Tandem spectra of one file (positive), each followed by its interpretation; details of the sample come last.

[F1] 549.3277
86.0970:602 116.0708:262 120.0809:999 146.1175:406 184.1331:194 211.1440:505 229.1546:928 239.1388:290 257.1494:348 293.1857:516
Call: Ion C28H45N4O7+, likely [M+H]+ of C28H44N4O7; structure open. Confidence 0.91. Retention time: 6.9 min.
Peaks: 86.0970 C5H12N+; 116.0708 C5H10NO2+; 146.1175 C7H16NO2+; 184.1331 C10H18NO2+; 211.1440 C11H19N2O2+; 229.1546 C11H21N2O3+; 239.1388 C12H19N2O3+; 257.1494 C12H21N2O4+; 293.1857 C16H25N2O3+

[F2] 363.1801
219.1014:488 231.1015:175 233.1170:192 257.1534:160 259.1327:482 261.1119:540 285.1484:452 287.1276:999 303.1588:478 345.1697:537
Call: Ion C20H27O6+, likely [M+H]+ of C20H26O6; structure open. Confidence 0.97. Retention time: 6.9 min.
Peaks: 219.1014 C13H15O3+ (C7H12O3 lost); 231.1015 C14H15O3+ (C6H12O3 lost); 233.1170 C14H17O3+ (C6H10O3 lost); 257.1534 C17H21O2+ (C3H6O4 lost); 259.1327 C16H19O3+ (C4H8O3 lost); 261.1119 C15H17O4+ (C5H10O2 lost); 285.1484 C18H21O3+ (C2H6O3 lost); 287.1276 C17H19O4+ (C3H8O2 lost); 303.1588 C18H23O4+ (C2H4O2 lost); 345.1697 C20H25O5+ (H2O lost)

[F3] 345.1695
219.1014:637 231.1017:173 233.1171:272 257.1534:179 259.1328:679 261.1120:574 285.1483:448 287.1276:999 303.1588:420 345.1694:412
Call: Ion formula C20H25O5+; adduct and structure open. Confidence 1.00. Possibly an in-source product of F2. Retention time: 6.9 min.
Peaks: 219.1014 C13H15O3+ (C7H10O2 lost); 231.1017 C14H15O3+ (C6H10O2 lost); 233.1171 C14H17O3+ (C6H8O2 lost); 257.1534 C17H21O2+ (C3H4O3 lost); 259.1328 C16H19O3+ (C4H6O2 lost); 261.1120 C15H17O4+ (C5H8O lost); 285.1483 C18H21O3+ (C2H4O2 lost); 287.1276 C17H19O4+ (C3H6O lost); 303.1588 C18H23O4+ (C2H2O lost); 345.1694 precursor

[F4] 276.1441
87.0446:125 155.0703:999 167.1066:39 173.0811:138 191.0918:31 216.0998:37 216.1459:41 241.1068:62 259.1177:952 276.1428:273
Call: Ion formula C12H22NO6+; adduct and structure open. Confidence 1.00. Retention time: 6.9 min.
Peaks: 87.0446 C4H7O2+ (C8H15NO4 lost); 155.0703 C8H11O3+ (C4H11NO3 lost); 173.0811 C8H13O4+ (C4H9NO2 lost); 241.1068 C12H17O5+ (H2O + NH3 lost); 259.1177 C12H19O6+ (NH3 lost); 276.1428 precursor

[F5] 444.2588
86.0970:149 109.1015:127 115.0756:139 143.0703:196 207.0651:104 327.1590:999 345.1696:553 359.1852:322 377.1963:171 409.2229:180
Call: Ion C22H38NO8+, likely [M+NH4]+ of C22H34O8; structure open. Confidence 0.97. Retention time: 7.0 min.
Peaks: 109.1015 C8H13+; 115.0756 C6H11O2+; 143.0703 C7H11O3+; 207.0651 C11H11O4+; 327.1590 C20H23O4+ (C2H15NO4 lost); 345.1696 C20H25O5+ (C2H13NO3 lost); 359.1852 C21H27O5+ (CH11NO3 lost); 377.1963 C21H29O6+ (CH9NO2 lost); 409.2229 C22H33O7+ (H2O + NH3 lost)

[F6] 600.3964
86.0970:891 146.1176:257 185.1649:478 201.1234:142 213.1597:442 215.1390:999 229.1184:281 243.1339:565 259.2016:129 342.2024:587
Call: Ion C29H54N5O8+, likely [M+H]+ of C29H53N5O8; structure open. Confidence 0.99. Retention time: 7.0 min.
Peaks: 86.0970 C5H12N+; 146.1176 C7H16NO2+; 185.1649 C10H21N2O+; 201.1234 C9H17N2O3+; 213.1597 C11H21N2O2+; 215.1390 C10H19N2O3+; 229.1184 C10H17N2O4+; 243.1339 C11H19N2O4+; 259.2016 C13H27N2O3+; 342.2024 C16H28N3O5+

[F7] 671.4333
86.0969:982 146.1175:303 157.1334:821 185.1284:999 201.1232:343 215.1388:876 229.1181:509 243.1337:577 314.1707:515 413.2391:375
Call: Ion C32H59N6O9+, likely [M+H]+ of C32H58N6O9; structure open. Confidence 0.99. Retention time: 7.1 min.
Peaks: 86.0969 C5H12N+; 146.1175 C7H16NO2+; 157.1334 C8H17N2O+; 185.1284 C9H17N2O2+; 201.1232 C9H17N2O3+; 215.1388 C10H19N2O3+; 229.1181 C10H17N2O4+; 243.1337 C11H19N2O4+; 314.1707 C14H24N3O5+; 413.2391 C19H33N4O6+

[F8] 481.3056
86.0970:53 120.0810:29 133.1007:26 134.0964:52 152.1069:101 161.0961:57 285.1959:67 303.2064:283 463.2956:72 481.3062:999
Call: Ion formula C29H41N2O4+; adduct and structure open. Confidence 0.98. Retention time: 7.1 min.
Peaks: 86.0970 C5H12N+; 133.1007 C10H13+; 134.0964 C9H12N+; 152.1069 C9H14NO+; 161.0961 C11H13O+; 285.1959 C18H25N2O+ (C11H16O3 lost); 303.2064 C18H27N2O2+ (C11H14O2 lost); 463.2956 C29H39N2O3+ (H2O lost); 481.3062 precursor

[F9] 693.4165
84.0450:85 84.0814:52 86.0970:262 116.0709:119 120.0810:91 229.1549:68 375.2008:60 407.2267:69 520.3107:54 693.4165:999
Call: Ion C32H58N6NaO9+, likely [M+Na]+ of C32H58N6O9; structure open. This ion alone may not settle the call. Confidence 0.91. Retention time: 7.1 min.
Peaks: 84.0450 C4H6NO+; 84.0814 C5H10N+; 86.0970 C5H12N+; 116.0709 C5H10NO2+; 229.1549 C11H21N2O3+; 520.3107 C24H43N5NaO6+ (C8H15NO3 lost); 693.4165 precursor

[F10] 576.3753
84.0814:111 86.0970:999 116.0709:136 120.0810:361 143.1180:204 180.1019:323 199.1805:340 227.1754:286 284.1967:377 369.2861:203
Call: Ion C30H50N5O6+, likely [M+H]+ of C30H49N5O6; structure open. Confidence 0.97. Retention time: 7.1 min.
Peaks: 84.0814 C5H10N+; 86.0970 C5H12N+; 116.0709 C5H10NO2+; 143.1180 C7H15N2O+; 180.1019 C10H14NO2+; 199.1805 C11H23N2O+; 227.1754 C12H23N2O2+; 284.1967 C14H26N3O3+; 369.2861 C19H37N4O3+

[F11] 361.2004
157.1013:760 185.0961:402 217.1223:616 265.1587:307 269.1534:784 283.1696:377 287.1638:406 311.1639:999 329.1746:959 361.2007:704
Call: Ion formula C21H29O5+; adduct and structure open. Confidence 1.00. Retention time: 7.2 min.
Peaks: 157.1013 C12H13+; 185.0961 C13H13O+ (C8H16O4 lost); 217.1223 C14H17O2+ (C7H12O3 lost); 265.1587 C19H21O+ (C2H8O4 lost); 269.1534 C18H21O2+ (C3H8O3 lost); 283.1696 C19H23O2+ (C2H6O3 lost); 287.1638 C18H23O3+ (C3H6O2 lost); 311.1639 C20H23O3+ (CH6O2 lost); 329.1746 C20H25O4+ (CH4O lost); 361.2007 precursor

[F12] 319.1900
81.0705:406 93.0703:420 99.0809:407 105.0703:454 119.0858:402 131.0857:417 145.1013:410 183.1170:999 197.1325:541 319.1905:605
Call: Ion C19H27O4+, likely [M+H]+ of C19H26O4; structure open. Confidence 0.86. Retention time: 7.3 min.
Peaks: 81.0705 C6H9+; 93.0703 C7H9+; 99.0809 C6H11O+; 105.0703 C8H9+; 119.0858 C9H11+; 131.0857 C10H11+ (C9H16O4 lost); 145.1013 C11H13+ (C8H14O4 lost); 183.1170 C14H15+ (C5H12O4 lost); 197.1325 C15H17+ (C4H10O4 lost); 319.1905 precursor

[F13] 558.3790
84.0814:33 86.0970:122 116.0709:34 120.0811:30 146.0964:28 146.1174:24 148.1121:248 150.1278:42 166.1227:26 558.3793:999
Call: Tentative composition C33H52NO6+. Confidence 0.85. Retention time: 7.3 min.
Peaks: 84.0814 C5H10N+; 86.0970 C5H12N+; 116.0709 C5H10NO2+; 146.0964 C10H12N+; 146.1174 C7H16NO2+; 148.1121 C10H14N+; 150.1278 C10H16N+; 166.1227 C10H16NO+; 558.3793 precursor

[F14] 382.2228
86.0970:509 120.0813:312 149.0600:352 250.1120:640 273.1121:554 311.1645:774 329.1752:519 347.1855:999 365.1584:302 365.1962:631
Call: Ion formula C20H32NO6+; adduct and structure open. Confidence 1.00. Retention time: 7.3 min.
Peaks: 149.0600 C9H9O2+; 311.1645 C20H23O3+ (H9NO3 lost); 329.1752 C20H25O4+ (2 H2O + NH3 lost); 347.1855 C20H27O5+ (H2O + NH3 lost); 365.1962 C20H29O6+ (NH3 lost)

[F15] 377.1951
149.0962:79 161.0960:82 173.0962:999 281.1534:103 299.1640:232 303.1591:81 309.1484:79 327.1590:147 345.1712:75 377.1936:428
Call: Ion formula C21H29O6+; adduct and structure open. Confidence 1.00. Retention time: 7.3 min.
Peaks: 149.0962 C10H13O+; 161.0960 C11H13O+; 173.0962 C12H13O+; 281.1534 C19H21O2+ (C2H8O4 lost); 299.1640 C19H23O3+ (C2H6O3 lost); 303.1591 C18H23O4+ (C3H6O2 lost); 309.1484 C20H21O3+ (CH8O3 lost); 327.1590 C20H23O4+ (CH6O2 lost); 377.1936 precursor

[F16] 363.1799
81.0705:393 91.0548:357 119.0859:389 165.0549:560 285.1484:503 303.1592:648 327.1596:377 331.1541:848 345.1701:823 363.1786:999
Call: Formula C20H26O6 ([M+H]+), rings plus double bonds: 8. No structure assigned. Retention time: 7.3 min.
Peaks: 81.0705 C6H9+; 91.0548 C7H7+; 119.0859 C9H11+; 165.0549 C9H9O3+ (C11H18O3 lost); 285.1484 C18H21O3+ (C2H6O3 lost); 303.1592 C18H23O4+ (C2H4O2 lost); 327.1596 C20H23O4+ (2 H2O lost); 331.1541 C19H23O5+ (CH4O lost); 345.1701 C20H25O5+ (H2O lost); 363.1786 precursor

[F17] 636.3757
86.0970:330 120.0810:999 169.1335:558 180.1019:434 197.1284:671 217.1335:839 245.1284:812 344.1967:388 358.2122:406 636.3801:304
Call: Ion C35H50N5O6+, likely [M+H]+ of C35H49N5O6; structure open. Confidence 1.00. Retention time: 7.4 min.
Peaks: 86.0970 C5H12N+; 169.1335 C9H17N2O+; 180.1019 C10H14NO2+; 197.1284 C10H17N2O2+; 217.1335 C13H17N2O+; 245.1284 C14H17N2O2+; 344.1967 C19H26N3O3+; 358.2122 C20H28N3O3+; 636.3801 precursor

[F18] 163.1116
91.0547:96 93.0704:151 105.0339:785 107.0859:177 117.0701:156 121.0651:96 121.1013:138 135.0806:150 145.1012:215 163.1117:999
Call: Ion formula C11H15O+; adduct and structure open. Confidence 1.00. Retention time: 7.4 min.
Peaks: 91.0547 C7H7+ (C4H8O lost); 93.0704 C7H9+ (C4H6O lost); 105.0339 C7H5O+ (C4H10 lost); 107.0859 C8H11+ (C3H4O lost); 117.0701 C9H9+ (C2H6O lost); 121.0651 C8H9O+ (C3H6 lost); 121.1013 C9H13+ (C2H2O lost); 135.0806 C9H11O+ (C2H4 lost); 145.1012 C11H13+ (H2O lost); 163.1117 precursor

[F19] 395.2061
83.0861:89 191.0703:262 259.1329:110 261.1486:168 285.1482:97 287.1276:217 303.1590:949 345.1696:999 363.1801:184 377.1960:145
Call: Ion C21H31O7+, likely [M+H]+ of C21H30O7; structure open. Confidence 0.91. Retention time: 7.5 min.
Peaks: 83.0861 C6H11+; 191.0703 C11H11O3+; 259.1329 C16H19O3+ (C5H12O4 lost); 261.1486 C16H21O3+ (C5H10O4 lost); 285.1482 C18H21O3+ (C3H10O4 lost); 303.1590 C18H23O4+ (C3H8O3 lost); 345.1696 C20H25O5+ (CH6O2 lost); 363.1801 C20H27O6+ (CH4O lost); 377.1960 C21H29O6+ (H2O lost)

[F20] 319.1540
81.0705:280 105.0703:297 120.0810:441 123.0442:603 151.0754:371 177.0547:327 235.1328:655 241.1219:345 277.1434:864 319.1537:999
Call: Level 4: C18H22O5 | [M+H]+. Retention time: 7.5 min.
Peaks: 81.0705 C6H9+; 105.0703 C8H9+; 123.0442 C7H7O2+ (C11H16O3 lost); 151.0754 C9H11O2+ (C9H12O3 lost); 177.0547 C10H9O3+ (C8H14O2 lost); 235.1328 C14H19O3+ (C4H4O2 lost); 241.1219 C16H17O2+ (C2H6O3 lost); 277.1434 C16H21O4+ (C2H2O lost); 319.1537 precursor

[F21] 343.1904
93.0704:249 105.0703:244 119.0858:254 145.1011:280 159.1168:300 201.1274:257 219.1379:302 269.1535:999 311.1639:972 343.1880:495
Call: Formula only (level 4): ion C21H27O4+; adduct uncertain. Retention time: 7.5 min.
Peaks: 93.0704 C7H9+; 105.0703 C8H9+; 119.0858 C9H11+; 145.1011 C11H13+ (C10H14O4 lost); 159.1168 C12H15+ (C9H12O4 lost); 201.1274 C14H17O+ (C7H10O3 lost); 219.1379 C14H19O2+ (C7H8O2 lost); 269.1535 C18H21O2+ (C3H6O2 lost); 311.1639 C20H23O3+ (CH4O lost); 343.1880 precursor

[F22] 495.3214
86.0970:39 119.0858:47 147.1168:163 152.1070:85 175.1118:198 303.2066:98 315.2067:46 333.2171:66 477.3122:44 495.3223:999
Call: Ion formula C30H43N2O4+; adduct and structure open. Confidence 0.99. Retention time: 7.5 min.
Peaks: 86.0970 C5H12N+; 119.0858 C9H11+; 147.1168 C11H15+; 152.1070 C9H14NO+; 175.1118 C12H15O+; 303.2066 C18H27N2O2+ (C12H16O2 lost); 315.2067 C19H27N2O2+ (C11H16O2 lost); 333.2171 C19H29N2O3+ (C11H14O lost); 477.3122 C30H41N2O3+ (H2O lost); 495.3223 precursor

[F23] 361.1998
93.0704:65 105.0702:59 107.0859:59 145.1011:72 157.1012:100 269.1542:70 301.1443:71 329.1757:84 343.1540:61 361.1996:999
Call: Ion formula C21H29O5+; adduct and structure open. Confidence 1.00. Retention time: 7.6 min.
Peaks: 93.0704 C7H9+; 105.0702 C8H9+; 107.0859 C8H11+; 145.1011 C11H13+; 157.1012 C12H13+; 269.1542 C18H21O2+ (C3H8O3 lost); 301.1443 C18H21O4+ (C3H8O lost); 329.1757 C20H25O4+ (CH4O lost); 361.1996 precursor

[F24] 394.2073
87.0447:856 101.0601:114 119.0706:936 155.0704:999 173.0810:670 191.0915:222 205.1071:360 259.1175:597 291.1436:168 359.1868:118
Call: Ion C17H32NO9+, likely [M+NH4]+ of C17H28O9; structure open. Confidence 0.97. Retention time: 7.6 min.
Peaks: 87.0447 C4H7O2+; 101.0601 C5H9O2+; 119.0706 C5H11O3+; 155.0704 C8H11O3+; 173.0810 C8H13O4+; 191.0915 C8H15O5+; 205.1071 C9H17O5+ (C8H15NO4 lost); 259.1175 C12H19O6+ (C5H13NO3 lost); 291.1436 C13H23O7+ (C4H9NO2 lost)

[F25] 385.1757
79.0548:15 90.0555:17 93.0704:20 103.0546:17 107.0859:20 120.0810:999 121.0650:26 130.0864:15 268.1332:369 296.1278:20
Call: Ion C21H25N2O5+, likely [M+H]+ of C21H24N2O5; structure open. Confidence 0.97. Retention time: 7.7 min.
Peaks: 268.1332 C17H18NO2+ (C4H7NO3 lost)

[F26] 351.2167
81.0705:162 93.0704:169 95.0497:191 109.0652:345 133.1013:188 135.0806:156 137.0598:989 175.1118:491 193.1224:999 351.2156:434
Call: Ion formula C20H31O5+; adduct and structure open. Confidence 1.00. Retention time: 7.7 min.
Peaks: 81.0705 C6H9+; 93.0704 C7H9+; 95.0497 C6H7O+; 109.0652 C7H9O+; 133.1013 C10H13+; 135.0806 C9H11O+; 137.0598 C8H9O2+; 175.1118 C12H15O+ (C8H16O4 lost); 193.1224 C12H17O2+ (C8H14O3 lost); 351.2156 precursor

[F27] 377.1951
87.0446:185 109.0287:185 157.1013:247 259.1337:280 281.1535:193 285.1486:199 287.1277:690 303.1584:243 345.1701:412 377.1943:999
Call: Ion formula C21H29O6+; adduct and structure open. Confidence 1.00. Retention time: 7.7 min.
Peaks: 87.0446 C4H7O2+; 109.0287 C6H5O2+; 157.1013 C12H13+; 259.1337 C16H19O3+ (C5H10O3 lost); 281.1535 C19H21O2+ (C2H8O4 lost); 285.1486 C18H21O3+ (C3H8O3 lost); 287.1277 C17H19O4+ (C4H10O2 lost); 303.1584 C18H23O4+ (C3H6O2 lost); 345.1701 C20H25O5+ (CH4O lost); 377.1943 precursor

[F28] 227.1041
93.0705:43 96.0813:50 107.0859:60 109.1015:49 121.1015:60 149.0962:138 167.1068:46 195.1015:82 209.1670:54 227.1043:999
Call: Ion formula C13H16NaO2+; adduct and structure open. This ion alone may not settle the call. Confidence 0.98. Retention time: 7.7 min.
Peaks: 93.0705 C7H9+ (C6H7NaO2 lost); 107.0859 C8H11+ (C5H5NaO2 lost); 109.1015 C8H13+ (C5H3NaO2 lost); 121.1015 C9H13+ (C4H3NaO2 lost); 149.0962 C10H13O+ (C3H3NaO lost); 167.1068 C10H15O2+ (C3HNa lost); 227.1043 precursor

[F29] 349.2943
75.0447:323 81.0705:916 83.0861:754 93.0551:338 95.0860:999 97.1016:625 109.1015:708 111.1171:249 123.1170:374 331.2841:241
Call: Ion C19H41O5+, likely [M+H]+ of C19H40O5; structure open. Confidence 0.99. Retention time: 7.8 min.
Peaks: 75.0447 C3H7O2+; 81.0705 C6H9+; 83.0861 C6H11+; 93.0551 C3H9O3+; 95.0860 C7H11+; 97.1016 C7H13+; 109.1015 C8H13+; 111.1171 C8H15+; 123.1170 C9H15+; 331.2841 C19H39O4+ (H2O lost)

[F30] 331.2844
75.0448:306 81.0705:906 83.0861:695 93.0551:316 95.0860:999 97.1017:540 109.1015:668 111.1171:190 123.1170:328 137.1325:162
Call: Ion formula C19H39O4+; adduct and structure open. Confidence 1.00. May be an in-source fragment of F29. Retention time: 7.8 min.
Peaks: 75.0448 C3H7O2+; 81.0705 C6H9+; 83.0861 C6H11+; 93.0551 C3H9O3+; 95.0860 C7H11+; 97.1017 C7H13+; 109.1015 C8H13+; 111.1171 C8H15+; 123.1170 C9H15+; 137.1325 C10H17+ (C9H22O4 lost)

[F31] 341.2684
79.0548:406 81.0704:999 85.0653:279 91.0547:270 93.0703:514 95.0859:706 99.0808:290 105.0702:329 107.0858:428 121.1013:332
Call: Ion C20H37O4+, likely [M+H]+ of C20H36O4; structure open. Confidence 0.87. Retention time: 7.8 min.
Peaks: 79.0548 C6H7+; 81.0704 C6H9+; 85.0653 C5H9O+; 91.0547 C7H7+; 93.0703 C7H9+; 95.0859 C7H11+; 99.0808 C6H11O+; 105.0702 C8H9+; 107.0858 C8H11+; 121.1013 C9H13+

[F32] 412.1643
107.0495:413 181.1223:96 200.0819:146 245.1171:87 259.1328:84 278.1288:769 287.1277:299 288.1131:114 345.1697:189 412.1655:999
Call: [M+H]+ of C25H21N3O3: Coelenteramide, O=C(Cc1ccc(O)cc1)Nc1ncc(-c2ccc(O)cc2)nc1Cc1ccccc1, or an isomer much like it. Confidence 0.99. Retention time: 7.9 min.
Ranked candidates for C25H21N3O3 [M+H]+: Coelenteramide, O=C(Cc1ccc(O)cc1)Nc1ncc(-c2ccc(O)cc2)nc1Cc1ccccc1, p=50%; other, p=50%
Peaks: 107.0495 C7H7O+; 200.0819 C11H10N3O+; 245.1171 C15H17O3+ (C10H5N3 lost); 278.1288 C17H16N3O+ (C8H6O2 lost); 288.1131 C18H14N3O+ (C7H8O2 lost); 412.1655 precursor

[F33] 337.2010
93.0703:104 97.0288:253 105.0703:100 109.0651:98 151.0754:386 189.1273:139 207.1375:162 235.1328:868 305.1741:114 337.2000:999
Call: Ion formula C19H29O5+; adduct and structure open. Confidence 1.00. Retention time: 7.9 min.
Peaks: 93.0703 C7H9+; 97.0288 C5H5O2+; 105.0703 C8H9+; 109.0651 C7H9O+; 151.0754 C9H11O2+ (C10H18O3 lost); 189.1273 C13H17O+ (C6H12O4 lost); 207.1375 C13H19O2+ (C6H10O3 lost); 235.1328 C14H19O3+ (C5H10O2 lost); 305.1741 C18H25O4+ (CH4O lost); 337.2000 precursor

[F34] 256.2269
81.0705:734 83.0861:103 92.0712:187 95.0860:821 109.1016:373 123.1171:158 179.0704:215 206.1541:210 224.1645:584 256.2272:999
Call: Ion formula C15H30NO2+; adduct and structure open. Confidence 1.00. Retention time: 8.1 min.
Peaks: 81.0705 C6H9+ (C9H21NO2 lost); 83.0861 C6H11+ (C9H19NO2 lost); 95.0860 C7H11+ (C8H19NO2 lost); 109.1016 C8H13+ (C7H17NO2 lost); 123.1171 C9H15+ (C6H15NO2 lost); 256.2272 precursor

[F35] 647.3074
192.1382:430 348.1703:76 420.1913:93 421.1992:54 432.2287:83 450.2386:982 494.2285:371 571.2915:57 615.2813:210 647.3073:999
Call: Ion C35H43N4O8+, likely [M+H]+ of C35H42N4O8; structure open. Confidence 0.95. Retention time: 8.1 min.
Peaks: 192.1382 C12H18NO+; 348.1703 C21H22N3O2+; 420.1913 C24H26N3O4+; 432.2287 C26H30N3O3+; 450.2386 C26H32N3O4+ (C9H11NO4 lost); 494.2285 C27H32N3O6+ (C8H11NO2 lost); 571.2915 C33H39N4O5+ (C2H4O3 lost); 615.2813 C34H39N4O7+ (CH4O lost); 647.3073 precursor

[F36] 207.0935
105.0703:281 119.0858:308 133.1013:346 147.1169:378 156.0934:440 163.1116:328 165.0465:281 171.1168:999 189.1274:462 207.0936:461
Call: Ion formula C13H16Cl+; adduct and structure open. This ion alone may not settle the call. Confidence 0.93. Retention time: 8.1 min.
Peaks: 105.0703 C8H9+ (C5H7Cl lost); 119.0858 C9H11+ (C4H5Cl lost); 133.1013 C10H13+ (C3H3Cl lost); 147.1169 C11H15+ (C2HCl lost); 165.0465 C10H10Cl+ (C3H6 lost); 171.1168 C13H15+ (HCl lost); 207.0936 precursor

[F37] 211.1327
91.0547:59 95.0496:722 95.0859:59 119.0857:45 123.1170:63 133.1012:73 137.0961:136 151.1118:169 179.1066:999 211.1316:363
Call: Level 3: related to the [M+H]+ ion of Methyl jasmonate, CCC=CCC1C(=O)CCC1CC(=O)OC, with -CH2 (-14.0157 Da). So [M+H]+ of C12H18O3. Treat the relationship as a lead only. Retention time: 8.2 min.
Peaks: 91.0547 C7H7+ (C5H12O3 lost); 95.0496 C6H7O+ (C6H12O2 lost); 95.0859 C7H11+ (C5H8O3 lost); 119.0857 C9H11+ (C3H8O3 lost); 123.1170 C9H15+ (C3H4O3 lost); 133.1012 C10H13+ (C2H6O3 lost); 137.0961 C9H13O+ (C3H6O2 lost); 151.1118 C10H15O+ (C2H4O2 lost); 179.1066 C11H15O2+ (CH4O lost); 211.1316 precursor

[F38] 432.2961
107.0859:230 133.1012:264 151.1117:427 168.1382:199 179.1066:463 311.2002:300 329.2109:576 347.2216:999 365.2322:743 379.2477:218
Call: Ion C22H42NO7+, likely [M+NH4]+ of C22H38O7; structure open. Confidence 0.93. Retention time: 8.2 min.
Peaks: 107.0859 C8H11+; 133.1012 C10H13+; 151.1117 C10H15O+; 168.1382 C10H18NO+; 179.1066 C11H15O2+; 329.2109 C21H29O3+ (CH13NO4 lost); 347.2216 C21H31O4+ (CH11NO3 lost); 365.2322 C21H33O5+ (CH9NO2 lost); 379.2477 C22H35O5+ (2 H2O + NH3 lost)

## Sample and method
Species named by the depositors: Lingulodinium
MS platform: Q Exactive
Sample metadata: setting: coastal pier, red tide bloom; method: positive mode; material: seawater dissolved organic matter (PPL extracted)
Project: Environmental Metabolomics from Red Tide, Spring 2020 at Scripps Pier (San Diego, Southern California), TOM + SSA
